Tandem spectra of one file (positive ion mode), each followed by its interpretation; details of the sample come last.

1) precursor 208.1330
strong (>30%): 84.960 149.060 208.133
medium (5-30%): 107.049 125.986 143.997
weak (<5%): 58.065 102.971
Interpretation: Ion formula C12H18NO2+; adduct and structure open. (p = 1.00). Retention 17 s.
Candidates for C12H17NO2 [M]+, with the chance of each: Phenylalanine betaine, C[N+](C)(C)C(Cc1ccccc1)C(=O)[O-] 0.12; something else 0.88
Fragment ions: 208.133: C12H18NO2+ precursor; 149.060: C9H9O2+; 107.049: C7H7O+; 58.065: C3H8N+

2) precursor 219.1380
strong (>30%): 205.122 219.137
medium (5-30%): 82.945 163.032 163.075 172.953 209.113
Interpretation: Ion formula C14H19O2+; adduct and structure open. (p = 0.98). Retention 298 s.
Fragment ions: 219.137: C14H19O2+ precursor; 205.122: C13H17O2+; 163.075: C10H11O2+

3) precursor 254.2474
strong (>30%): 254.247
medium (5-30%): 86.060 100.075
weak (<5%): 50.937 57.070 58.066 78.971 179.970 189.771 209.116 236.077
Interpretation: Ion formula C16H32NO+; adduct and structure open. (p = 0.99). Retention 312 s.
Fragment ions: 254.247: C16H32NO+ precursor; 100.075: C5H10NO+; 86.060: C4H8NO+; 58.066: C3H8N+; 57.070: C4H9+

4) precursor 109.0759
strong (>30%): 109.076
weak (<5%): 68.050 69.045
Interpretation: Ion formula C6H9N2+; adduct and structure open. (p = 1.00). Retention 701 s.
Fragment ions: 109.076: C6H9N2+ precursor; 69.045: C3H5N2+; 68.050: C4H6N+

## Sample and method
Instrument: Q Exactive
Run type: blank
Method: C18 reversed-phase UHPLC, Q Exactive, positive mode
Title: SEED - Rat Cecum
